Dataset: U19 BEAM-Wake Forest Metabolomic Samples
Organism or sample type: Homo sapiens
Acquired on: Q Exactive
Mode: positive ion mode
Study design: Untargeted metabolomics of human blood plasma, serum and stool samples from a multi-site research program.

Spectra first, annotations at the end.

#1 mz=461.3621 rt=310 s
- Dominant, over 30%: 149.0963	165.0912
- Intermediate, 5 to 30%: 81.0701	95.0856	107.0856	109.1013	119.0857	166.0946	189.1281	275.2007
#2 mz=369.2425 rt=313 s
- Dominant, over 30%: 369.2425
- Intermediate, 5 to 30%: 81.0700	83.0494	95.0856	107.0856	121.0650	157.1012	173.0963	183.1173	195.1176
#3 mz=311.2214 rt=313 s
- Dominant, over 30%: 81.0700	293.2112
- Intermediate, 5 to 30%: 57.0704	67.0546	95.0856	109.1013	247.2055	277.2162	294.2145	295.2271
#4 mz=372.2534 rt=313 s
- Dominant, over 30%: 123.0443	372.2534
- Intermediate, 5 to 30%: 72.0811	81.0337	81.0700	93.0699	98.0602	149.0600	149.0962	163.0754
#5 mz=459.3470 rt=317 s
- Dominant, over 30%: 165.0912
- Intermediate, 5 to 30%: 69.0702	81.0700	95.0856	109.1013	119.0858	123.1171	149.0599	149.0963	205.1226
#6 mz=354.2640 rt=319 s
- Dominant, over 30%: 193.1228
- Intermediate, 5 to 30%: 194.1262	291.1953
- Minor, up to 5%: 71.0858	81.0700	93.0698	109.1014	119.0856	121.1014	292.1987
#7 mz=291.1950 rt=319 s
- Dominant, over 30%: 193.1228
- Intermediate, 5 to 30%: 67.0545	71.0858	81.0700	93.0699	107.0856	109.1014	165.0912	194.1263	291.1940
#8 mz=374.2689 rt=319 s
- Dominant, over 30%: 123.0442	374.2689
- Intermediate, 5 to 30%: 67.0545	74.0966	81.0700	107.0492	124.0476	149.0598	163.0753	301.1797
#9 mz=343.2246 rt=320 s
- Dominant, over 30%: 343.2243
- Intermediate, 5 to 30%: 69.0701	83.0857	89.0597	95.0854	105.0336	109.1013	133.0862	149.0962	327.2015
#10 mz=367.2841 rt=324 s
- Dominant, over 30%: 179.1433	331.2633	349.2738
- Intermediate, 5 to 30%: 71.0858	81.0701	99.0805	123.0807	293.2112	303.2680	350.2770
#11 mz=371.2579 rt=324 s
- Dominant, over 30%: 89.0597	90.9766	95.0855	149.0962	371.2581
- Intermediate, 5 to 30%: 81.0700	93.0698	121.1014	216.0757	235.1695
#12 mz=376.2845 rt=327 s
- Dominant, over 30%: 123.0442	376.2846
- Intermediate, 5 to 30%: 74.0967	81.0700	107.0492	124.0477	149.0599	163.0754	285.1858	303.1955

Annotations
1 (461.3621): Composition C29H49O4+; not identified further. Likely class: Prenol lipids.
Fragment ions: 275.2007 C18H27O2+; 189.1281 C13H17O+; 165.0912 C10H13O2+; 149.0963 C10H13O+; 119.0857 C9H11+; 109.1013 C8H13+; 107.0856 C8H11+; 95.0856 C7H11+; 81.0701 C6H9+
2 (369.2425): Composition C24H33O3+; not identified further.
Fragment ions: 369.2425 C24H33O3+ precursor; 195.1176 C15H15+; 183.1173 C14H15+; 173.0963 C12H13O+; 157.1012 C12H13+; 121.0650 C8H9O+; 107.0856 C8H11+; 95.0856 C7H11+; 83.0494 C5H7O+; 81.0700 C6H9+
3 (311.2214): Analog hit: 8-hydroxy-8-(3-octyloxiran-2-yl)octanoic acid | CCCCCCCCC1OC1C(O)CCCCCCC(=O)O | [M+H-H2O]+ | delta +13.9793 | +O -H2. Ion formula C18H31O4+. The link is tentative.
Fragment ions: 293.2112 C18H29O3+; 247.2055 C17H27O+; 109.1013 C8H13+; 95.0856 C7H11+; 81.0700 C6H9+; 67.0546 C5H7+; 57.0704 C4H9+
4 (372.2534): Ion C23H34NO3+, likely [M+H]+ of C23H33NO3; structure open. Likely class: Phenols.
Structure candidates for C23H33NO3 [M+H]+, most likely first: 17% O=C(C=CC=CCCCCCCCCc1ccc(O)c(O)c1)N1CCCC1 (in silico); 83% other
Fragment ions: 372.2534 C23H34NO3+ precursor; 163.0754 C10H11O2+; 149.0962 C10H13O+; 149.0600 C9H9O2+; 123.0443 C7H7O2+; 98.0602 C5H8NO+; 93.0699 C7H9+; 81.0700 C6H9+; 81.0337 C5H5O+; 72.0811 C4H10N+
5 (459.3470): Composition C29H47O4+; not identified further.
Fragment ions: 205.1226 C13H17O2+; 165.0912 C10H13O2+; 149.0963 C10H13O+; 149.0599 C9H9O2+; 123.1171 C9H15+; 119.0858 C9H11+; 109.1013 C8H13+; 95.0856 C7H11+; 81.0700 C6H9+; 69.0702 C5H9+
6 (354.2640): Ion C20H36NO4+, likely [M+NH4]+ of C20H32O4; structure open.
Fragment ions: 291.1953 C18H27O3+; 193.1228 C12H17O2+; 109.1014 C8H13+; 81.0700 C6H9+; 71.0858 C5H11+
7 (291.1950): Composition C18H27O3+; not identified further.
Fragment ions: 291.1940 C18H27O3+ precursor; 193.1228 C12H17O2+; 165.0912 C10H13O2+; 109.1014 C8H13+; 107.0856 C8H11+; 93.0699 C7H9+; 81.0700 C6H9+; 71.0858 C5H11+; 67.0545 C5H7+
8 (374.2689): Composition C23H36NO3+; not identified further. Likely class: Phenols.
Fragment ions: 374.2689 C23H36NO3+ precursor; 301.1797 C19H25O3+; 163.0753 C10H11O2+; 149.0598 C9H9O2+; 123.0442 C7H7O2+; 107.0492 C7H7O+; 81.0700 C6H9+; 74.0966 C4H12N+; 67.0545 C5H7+
9 (343.2246): Ion C20H32NaO3+, likely [M+Na]+ of C20H32O3; structure open.
Structure candidates for C20H32O3 [M+Na]+, most likely first: 8% CC(CC=C1C(C)C(=O)CC2C(C)(C)CCCC12C)CC(=O)O; 6% 6-Oxocativic acid, CC1=CC(=O)C2C(C)(C)CCCC2(C)C1CCC(C)CC(=O)O; 5% CC1=CC(=O)CC2C1(C)CCC(C)C2(C)CCC(C)CC(=O)O; 81% other
Fragment ions: 343.2243 C20H32NaO3+ precursor; 149.0962 C10H13O+; 109.1013 C8H13+; 105.0336 C7H5O+; 95.0854 C7H11+; 83.0857 C6H11+; 69.0701 C5H9+
10 (367.2841): Composition C22H39O4+; not identified further.
Fragment ions: 349.2738 C22H37O3+; 331.2633 C22H35O2+; 303.2680 C21H35O+; 293.2112 C18H29O3+; 179.1433 C12H19O+; 123.0807 C8H11O+; 99.0805 C6H11O+; 81.0701 C6H9+; 71.0858 C5H11+
11 (371.2579): Composition C24H35O3+; not identified further.
Structure candidates for C24H34O3 [M+H]+, most likely first: 16% 3-oxochola-4,6-dien-24-oate, CC(CCC(=O)O)C1CCC2C3C=CC4=CC(=O)CCC4(C)C3CCC12C; 84% other
Fragment ions: 371.2581 C24H35O3+ precursor; 235.1695 C15H23O2+; 149.0962 C10H13O+; 121.1014 C9H13+; 95.0855 C7H11+; 93.0698 C7H9+; 81.0700 C6H9+
12 (376.2845): Ion C23H38NO3+, likely [M+H]+ of C23H37NO3; structure open. Likely class: Phenols.
Structure candidates for C23H37NO3 [M+H]+, most likely first: 14% CC(C)CNC(=O)C=CCCCCCCCCCCc1ccc(O)c(O)c1 (in silico); 86% other
Fragment ions: 376.2846 C23H38NO3+ precursor; 303.1955 C19H27O3+; 163.0754 C10H11O2+; 149.0599 C9H9O2+; 123.0442 C7H7O2+; 107.0492 C7H7O+; 81.0700 C6H9+; 74.0967 C4H12N+
